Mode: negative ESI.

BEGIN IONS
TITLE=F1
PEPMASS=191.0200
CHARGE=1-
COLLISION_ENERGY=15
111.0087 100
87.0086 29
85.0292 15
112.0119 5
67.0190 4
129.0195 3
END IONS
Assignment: Putatively Citric acid (C6H8O7, [M-H]-): O=C(O)CC(O)(CC(=O)O)C(=O)O. RT = 47 s.
Peak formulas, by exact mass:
- 129.0195 = C5H5O4- loss of CH2O3
- 111.0087 = C5H3O3- loss of CH4O4
- 87.0086 = C3H3O3- loss of C3H4O4
- 85.0292 = C4H5O2- loss of C2H2O5

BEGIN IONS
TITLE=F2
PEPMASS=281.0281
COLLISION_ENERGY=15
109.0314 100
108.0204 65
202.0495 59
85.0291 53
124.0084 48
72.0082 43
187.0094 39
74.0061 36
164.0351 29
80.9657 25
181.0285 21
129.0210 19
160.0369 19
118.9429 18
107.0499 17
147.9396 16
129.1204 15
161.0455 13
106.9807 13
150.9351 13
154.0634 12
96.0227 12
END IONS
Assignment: Unassigned. RT = 53 s

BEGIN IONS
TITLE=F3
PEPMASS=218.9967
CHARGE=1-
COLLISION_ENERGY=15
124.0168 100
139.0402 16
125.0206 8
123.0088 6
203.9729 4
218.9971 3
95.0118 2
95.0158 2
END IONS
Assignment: Ion C7H7O6S-, likely [M-H]- of C7H8O6S; structure open. Class: Organic sulfuric acids and derivatives. Confidence 0.99. RT = 67 s.
Peak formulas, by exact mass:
- 218.9971 = C7H7O6S- precursor
- 139.0402 = C7H7O3- loss of SO3
Chance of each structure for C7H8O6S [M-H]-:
- 0.09 Methylpyrogallol sulfate 1, COc1cccc(O)c1OS(=O)(=O)O
- 0.07 Methylpyrogallol sulfate 2, COc1cccc(OS(=O)(=O)O)c1O
- 0.04 2-methylpyrogallol sulfate, COc1c(O)cccc1OS(=O)(=O)O
- 0.80 other

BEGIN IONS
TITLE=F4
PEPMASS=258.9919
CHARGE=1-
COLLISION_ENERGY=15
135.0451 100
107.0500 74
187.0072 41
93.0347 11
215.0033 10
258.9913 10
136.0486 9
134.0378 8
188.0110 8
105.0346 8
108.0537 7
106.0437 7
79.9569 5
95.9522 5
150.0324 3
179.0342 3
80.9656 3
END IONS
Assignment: Ion C9H7O7S-, likely [M-H]- of C9H8O7S; structure open. Confidence 0.99. RT = 76 s.
Peak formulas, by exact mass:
- 258.9913 = C9H7O7S- precursor
- 215.0033 = C8H7O5S- loss of CO2
- 187.0072 = C7H7O4S- loss of C2O3
- 135.0451 = C8H7O2- loss of CO5S
- 107.0500 = C7H7O- loss of C2O6S
- 105.0346 = C7H5O- loss of C2H2O6S
- 93.0347 = C6H5O- loss of C3H2O6S
Chance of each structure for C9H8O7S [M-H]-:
- 0.44 2-oxo-3-[4-(sulfooxy)phenyl]propanoic acid, O=C(O)C(=O)Cc1ccc(OS(=O)(=O)O)cc1
- 0.56 other

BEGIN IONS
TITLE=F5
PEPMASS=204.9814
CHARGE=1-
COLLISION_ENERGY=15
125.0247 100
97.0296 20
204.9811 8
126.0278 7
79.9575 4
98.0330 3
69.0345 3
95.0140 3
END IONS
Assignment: The ion is C6H5O6S-. Confidence 1.00. RT = 81 s.
Peak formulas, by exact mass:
- 204.9811 = C6H5O6S- precursor
- 125.0247 = C6H5O3- loss of SO3
- 97.0296 = C5H5O2- loss of CO4S

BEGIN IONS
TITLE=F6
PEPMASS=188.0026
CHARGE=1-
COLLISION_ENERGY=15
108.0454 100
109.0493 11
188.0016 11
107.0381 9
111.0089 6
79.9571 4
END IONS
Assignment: Ion C6H6NO4S-, likely [M-H]- of C6H7NO4S; structure open. Confidence 0.98. RT = 84 s.
Peak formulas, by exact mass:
- 188.0016 = C6H6NO4S- precursor
- 111.0089 = C5H3O3- loss of CH3NOS
- 108.0454 = C6H6NO- loss of SO3

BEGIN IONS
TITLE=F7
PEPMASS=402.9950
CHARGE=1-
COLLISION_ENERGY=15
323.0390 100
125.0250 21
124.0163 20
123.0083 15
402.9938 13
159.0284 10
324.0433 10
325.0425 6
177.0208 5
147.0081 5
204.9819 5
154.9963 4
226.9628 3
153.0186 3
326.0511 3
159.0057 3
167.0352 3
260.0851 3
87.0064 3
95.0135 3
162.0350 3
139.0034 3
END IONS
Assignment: Ion C12H12NaO12S-, likely [M+Na-2H]- of C12H14O12S; structure open. Class: Organooxygen compounds. This ion alone may not settle the call. Confidence 0.92. RT = 94 s.
Peak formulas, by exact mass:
- 402.9938 = C12H12NaO12S- precursor
- 323.0390 = C12H12NaO9- loss of SO3
- 125.0250 = C6H5O3-

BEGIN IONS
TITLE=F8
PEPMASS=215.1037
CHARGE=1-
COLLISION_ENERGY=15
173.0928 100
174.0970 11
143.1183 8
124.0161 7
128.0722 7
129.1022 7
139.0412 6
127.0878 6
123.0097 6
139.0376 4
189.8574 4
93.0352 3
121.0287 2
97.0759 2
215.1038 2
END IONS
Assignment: Ion C9H15N2O4-, likely [M-H]- of C9H16N2O4; structure open. Confidence 0.87. RT = 96 s.
Peak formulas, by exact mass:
- 215.1038 = C9H15N2O4- precursor
- 173.0928 = C7H13N2O3- loss of C2H2O
- 143.1183 = C7H15N2O- loss of C2O3
- 139.0412 = C7H7O3- loss of C2H8N2O
- 129.1022 = C6H13N2O- loss of C3H2O3
- 128.0722 = C6H10NO2- loss of C3H5NO2
- 127.0878 = C6H11N2O- loss of C3H4O3
Chance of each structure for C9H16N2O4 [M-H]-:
- 0.34 2,5-Bis(acetylamino)pentanoic acid, CC(=O)NCCCC(NC(C)=O)C(=O)O
- 0.66 other

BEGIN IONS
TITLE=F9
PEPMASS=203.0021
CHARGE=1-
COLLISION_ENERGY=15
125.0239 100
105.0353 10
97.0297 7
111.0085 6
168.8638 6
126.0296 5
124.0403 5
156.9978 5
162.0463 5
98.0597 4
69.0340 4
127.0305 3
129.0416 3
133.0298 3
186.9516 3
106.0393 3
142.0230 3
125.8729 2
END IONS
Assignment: The ion is C7H7O5S-. Confidence 0.90. RT = 99 s.
Peak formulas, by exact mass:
- 156.9978 = C6H5O3S- loss of CH2O2
- 125.0239 = C6H5O3- loss of CH2O2S
- 111.0085 = C5H3O3- loss of C2H4O2S
- 105.0353 = C7H5O- loss of H2O4S
- 97.0297 = C5H5O2- loss of C2H2O3S
- 69.0340 = C4H5O- loss of C3H2O4S

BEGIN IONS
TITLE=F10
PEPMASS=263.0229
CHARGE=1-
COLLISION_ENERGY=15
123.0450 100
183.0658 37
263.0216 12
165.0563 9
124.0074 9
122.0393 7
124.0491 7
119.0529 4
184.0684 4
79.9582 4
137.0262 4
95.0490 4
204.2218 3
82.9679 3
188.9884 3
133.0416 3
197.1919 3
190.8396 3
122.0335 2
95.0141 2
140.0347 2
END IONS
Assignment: Ion C9H11O7S-, likely [M-H]- of C9H12O7S; structure open. Confidence 0.95. RT = 101 s.
Peak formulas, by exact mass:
- 263.0216 = C9H11O7S- precursor
- 183.0658 = C9H11O4- loss of SO3
- 165.0563 = C9H9O3- loss of H2O4S
- 123.0450 = C7H7O2- loss of C2H4O5S
Chance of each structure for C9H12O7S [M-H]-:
- 0.07 O=S(=O)(O)Oc1ccc(CC(O)CO)cc1O (in silico)
- 0.06 O=S(=O)(O)Oc1cc(CC(O)CO)ccc1O (in silico)
- 0.87 other

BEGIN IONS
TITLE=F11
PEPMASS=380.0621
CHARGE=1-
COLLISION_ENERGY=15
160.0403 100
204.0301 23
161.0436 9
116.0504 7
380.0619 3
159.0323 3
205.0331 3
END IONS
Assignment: Ion C16H14NO10-, likely [M-H]- of C16H15NO10; structure open. Confidence 0.95. RT = 105 s.
Peak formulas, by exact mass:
- 380.0619 = C16H14NO10- precursor
- 204.0301 = C10H6NO4- loss of C6H8O6
- 160.0403 = C9H6NO2-
- 116.0504 = C8H6N-

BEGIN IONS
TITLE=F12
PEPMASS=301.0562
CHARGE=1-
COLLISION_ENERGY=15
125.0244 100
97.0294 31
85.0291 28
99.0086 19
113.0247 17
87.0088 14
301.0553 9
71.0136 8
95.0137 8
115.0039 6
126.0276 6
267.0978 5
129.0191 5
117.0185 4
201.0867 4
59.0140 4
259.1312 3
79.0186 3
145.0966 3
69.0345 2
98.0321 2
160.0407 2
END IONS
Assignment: Ion C12H13O9-, likely [M-H]- of C12H14O9; structure open. Confidence 0.95. RT = 106 s.
Peak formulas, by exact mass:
- 301.0553 = C12H13O9- precursor
- 129.0191 = C5H5O4- loss of C7H8O5
- 125.0244 = C6H5O3- loss of C6H8O6
- 115.0039 = C4H3O4- loss of C8H10O5
- 113.0247 = C5H5O3- loss of C7H8O6
- 99.0086 = C4H3O3-
- 97.0294 = C5H5O2-
- 95.0137 = C5H3O2-
- 87.0088 = C3H3O3-
- 85.0291 = C4H5O2-
- 71.0136 = C3H3O2-
Chance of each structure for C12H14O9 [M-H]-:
- 0.11 O=C(O)C1OC(Oc2ccc(O)cc2O)C(O)C(O)C1O
- 0.08 O=C(O)C1OC(Oc2cc(O)cc(O)c2)C(O)C(O)C1O
- 0.03 Cc1occc(=O)c1OC1OC(C(=O)O)C(O)C(O)C1O (in silico)
- 0.78 other

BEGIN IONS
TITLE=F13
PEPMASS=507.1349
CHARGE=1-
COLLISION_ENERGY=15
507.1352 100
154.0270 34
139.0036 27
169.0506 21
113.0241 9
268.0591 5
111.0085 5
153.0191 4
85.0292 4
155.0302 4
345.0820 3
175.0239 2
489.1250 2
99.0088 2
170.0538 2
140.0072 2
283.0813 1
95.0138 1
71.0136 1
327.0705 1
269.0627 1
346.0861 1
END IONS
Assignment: Ion C20H27O15-, likely [M-H]- of C20H28O15; structure open. Confidence 0.99. RT = 109 s.
Peak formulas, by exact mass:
- 507.1352 = C20H27O15- precursor
- 489.1250 = C20H25O14- loss of H2O
- 345.0820 = C14H17O10- loss of C6H10O5
- 175.0239 = C6H7O6-
- 169.0506 = C8H9O4-
- 153.0191 = C7H5O4-
- 113.0241 = C5H5O3-
- 111.0085 = C5H3O3-
- 99.0088 = C4H3O3-
- 85.0292 = C4H5O2-

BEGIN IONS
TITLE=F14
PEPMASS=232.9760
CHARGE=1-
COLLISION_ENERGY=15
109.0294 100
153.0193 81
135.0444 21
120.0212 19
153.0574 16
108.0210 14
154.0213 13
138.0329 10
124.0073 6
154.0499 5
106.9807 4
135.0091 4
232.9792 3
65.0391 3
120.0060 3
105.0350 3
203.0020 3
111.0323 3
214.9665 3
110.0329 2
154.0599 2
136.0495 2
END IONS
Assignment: The ion is C7H5O7S-. Confidence 0.96. RT = 111 s.
Peak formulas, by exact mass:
- 153.0193 = C7H5O4- loss of SO3
- 109.0294 = C6H5O2- loss of CO5S

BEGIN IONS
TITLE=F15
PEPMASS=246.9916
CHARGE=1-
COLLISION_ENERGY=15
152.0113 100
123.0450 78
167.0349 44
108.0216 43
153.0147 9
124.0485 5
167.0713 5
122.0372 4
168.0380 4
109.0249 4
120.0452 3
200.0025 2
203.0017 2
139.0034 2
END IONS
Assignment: Ion C8H7O7S-, likely [M-H]- of C8H8O7S; structure open. Confidence 0.96. RT = 113 s.
Peak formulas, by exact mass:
- 167.0349 = C8H7O4- loss of SO3
- 123.0450 = C7H7O2- loss of CO5S
Chance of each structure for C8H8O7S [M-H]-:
- 0.19 vanillic acid sulfateacid lactone, COc1cc(C(=O)O)ccc1OS(=O)(=O)O
- 0.16 4-methoxy-3-(sulfooxy)benzoic acid, COc1ccc(C(=O)O)cc1OS(=O)(=O)O
- 0.65 other

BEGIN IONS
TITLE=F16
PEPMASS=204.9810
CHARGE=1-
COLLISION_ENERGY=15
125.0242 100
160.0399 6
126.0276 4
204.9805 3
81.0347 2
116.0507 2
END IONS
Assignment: Ion C6H5O6S-, likely [M-H]- of C6H6O6S; structure open. Confidence 0.98. RT = 115 s.
Peak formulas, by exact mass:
- 204.9805 = C6H5O6S- precursor
- 125.0242 = C6H5O3- loss of SO3
Chance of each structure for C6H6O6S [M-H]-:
- 0.06 Pyrogallol-2-O-sulfate, O=S(=O)(O)Oc1c(O)cccc1O
- 0.06 4-hydroxycatechol sulfate, O=S(=O)(O)Oc1cc(O)ccc1O
- 0.04 Pyrogallol-1-O-sulphate, O=S(=O)(O)Oc1cccc(O)c1O
- 0.04 (3,4-dihydroxyphenyl) hydrogen sulfate, O=S(=O)(O)Oc1ccc(O)c(O)c1 (in silico)
- 0.80 other

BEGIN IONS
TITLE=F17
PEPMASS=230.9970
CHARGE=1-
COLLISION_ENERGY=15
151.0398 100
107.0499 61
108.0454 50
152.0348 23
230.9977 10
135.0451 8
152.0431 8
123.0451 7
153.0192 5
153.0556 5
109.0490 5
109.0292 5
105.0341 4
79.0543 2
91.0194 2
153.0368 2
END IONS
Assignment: Ion C8H7O6S-, likely [M-H]- of C8H8O6S; structure open. Confidence 0.99. RT = 118 s.
Peak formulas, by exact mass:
- 230.9977 = C8H7O6S- precursor
- 153.0192 = C7H5O4- loss of CH2O2S
- 151.0398 = C8H7O3- loss of SO3
- 135.0451 = C8H7O2- loss of O4S
- 123.0451 = C7H7O2- loss of CO4S
- 109.0292 = C6H5O2- loss of C2H2O4S
- 107.0499 = C7H7O- loss of CO5S

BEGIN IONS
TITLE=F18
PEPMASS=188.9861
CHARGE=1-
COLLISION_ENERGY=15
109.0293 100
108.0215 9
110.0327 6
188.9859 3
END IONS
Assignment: Ion C6H5O5S-, likely [M-H]- of C6H6O5S; structure open. Confidence 0.98. RT = 119 s.
Peak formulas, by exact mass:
- 188.9859 = C6H5O5S- precursor
- 109.0293 = C6H5O2- loss of SO3
Chance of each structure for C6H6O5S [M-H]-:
- 0.46 Pyrocatechol sulfate, O=S(=O)(O)Oc1ccccc1O
- 0.54 other

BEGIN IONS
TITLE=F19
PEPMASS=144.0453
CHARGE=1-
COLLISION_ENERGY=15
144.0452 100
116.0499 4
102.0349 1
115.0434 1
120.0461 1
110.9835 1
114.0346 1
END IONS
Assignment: Ion C9H6NO-, likely [M-H]- of C9H7NO; structure open. Confidence 0.97. RT = 123 s.
Peak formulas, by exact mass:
- 144.0452 = C9H6NO- precursor
- 116.0499 = C8H6N- loss of CO
- 102.0349 = C7H4N- loss of C2H2O
Chance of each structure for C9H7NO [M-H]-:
- 0.14 Indole-4-carboxaldehyde, O=Cc1cccc2[nH]ccc12
- 0.86 other

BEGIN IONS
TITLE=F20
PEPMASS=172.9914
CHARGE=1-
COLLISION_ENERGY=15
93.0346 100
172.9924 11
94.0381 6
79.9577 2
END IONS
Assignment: C6H6O4S, seen as [M-H]-; assigned to Phenylsulfate, O=S(=O)(O)Oc1ccccc1. Confidence 0.94. RT = 133 s.
Peak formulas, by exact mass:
- 172.9924 = C6H5O4S- precursor
- 93.0346 = C6H5O- (*Oc1ccccc1)
Chance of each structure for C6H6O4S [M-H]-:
- 0.94 Phenylsulfate, O=S(=O)(O)Oc1ccccc1
- 0.06 other

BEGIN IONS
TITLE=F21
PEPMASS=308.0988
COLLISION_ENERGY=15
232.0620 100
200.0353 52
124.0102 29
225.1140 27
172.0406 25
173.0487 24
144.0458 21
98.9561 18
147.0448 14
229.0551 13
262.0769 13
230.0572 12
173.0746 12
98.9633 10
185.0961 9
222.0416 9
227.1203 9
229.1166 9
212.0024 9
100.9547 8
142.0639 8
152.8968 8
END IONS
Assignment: Unknown. RT = 135 s

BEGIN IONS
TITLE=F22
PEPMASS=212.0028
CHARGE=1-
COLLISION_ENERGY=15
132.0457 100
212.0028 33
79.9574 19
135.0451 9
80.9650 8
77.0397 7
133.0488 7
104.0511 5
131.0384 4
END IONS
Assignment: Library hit: Indoxyl sulfate; C8H7NO4S; [M-H]-; O=S(=O)(O)Oc1c[nH]c2ccccc12. RT = 139 s.
Peak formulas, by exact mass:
- 212.0028 = C8H6NO4S- precursor
- 132.0457 = C8H6NO- (*Oc1c[nH]c2ccccc12)
- 104.0511 = C7H6N- loss of CO4S
- 80.9650 = HO3S- loss of C8H5NO
- 77.0397 = C6H5- loss of C2HNO4S

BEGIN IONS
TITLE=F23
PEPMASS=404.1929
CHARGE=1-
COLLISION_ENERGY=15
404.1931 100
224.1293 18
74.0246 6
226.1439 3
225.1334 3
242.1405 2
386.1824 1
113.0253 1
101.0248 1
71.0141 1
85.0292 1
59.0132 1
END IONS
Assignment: Ion C18H30NO9-, likely [M-H]- of C18H31NO9; structure open. Confidence 0.93. RT = 143 s.
Peak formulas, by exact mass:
- 404.1931 = C18H30NO9- precursor
- 386.1824 = C18H28NO8- loss of H2O
- 242.1405 = C12H20NO4- loss of C6H10O5
- 226.1439 = C12H20NO3- loss of C6H10O6
- 224.1293 = C12H18NO3- loss of C6H12O6
- 113.0253 = C5H5O3-
- 101.0248 = C4H5O3-
- 74.0246 = C2H4NO2-
- 71.0141 = C3H3O2-

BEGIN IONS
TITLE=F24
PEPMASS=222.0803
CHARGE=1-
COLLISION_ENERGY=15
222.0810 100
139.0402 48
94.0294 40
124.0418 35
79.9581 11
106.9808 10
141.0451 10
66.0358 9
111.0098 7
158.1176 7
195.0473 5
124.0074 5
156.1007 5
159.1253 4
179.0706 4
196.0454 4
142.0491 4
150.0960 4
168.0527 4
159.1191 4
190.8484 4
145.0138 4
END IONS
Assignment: C8H16NO4S- fits the precursor and fragments; [M-H]- of C8H17NO4S. Structure not assigned. RT = 149 s.
Peak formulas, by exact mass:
- 222.0810 = C8H16NO4S- precursor
- 158.1176 = C8H16NO2- loss of O2S
- 150.0960 = C6H16NOS- loss of C2O3
- 139.0402 = C7H7O3- loss of CH9NOS
- 124.0418 = C6H6NO2- loss of C2H10O2S
- 124.0074 = C2H6NO3S- loss of C6H10O
- 111.0098 = C5H3O3- loss of C3H13NOS
- 106.9808 = C2H3O3S- loss of C6H13NO
- 94.0294 = C5H4NO- loss of C3H12O3S
- 66.0358 = C4H4N- loss of C4H12O4S

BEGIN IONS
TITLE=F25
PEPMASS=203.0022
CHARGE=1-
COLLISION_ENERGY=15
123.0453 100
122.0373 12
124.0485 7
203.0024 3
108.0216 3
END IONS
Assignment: Ion C7H7O5S-, likely [M-H]- of C7H8O5S; structure open. Confidence 0.97. RT = 155 s.
Peak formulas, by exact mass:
- 203.0024 = C7H7O5S- precursor
- 123.0453 = C7H7O2- loss of SO3
Chance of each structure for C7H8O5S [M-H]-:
- 0.26 2-Methoxyphenol sulfate, COc1ccccc1OS(=O)(=O)O
- 0.07 3-Methoxyphenol sulfate, COc1cccc(OS(=O)(=O)O)c1
- 0.67 other

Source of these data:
Acquired on: Waters SYNAPT G2-S
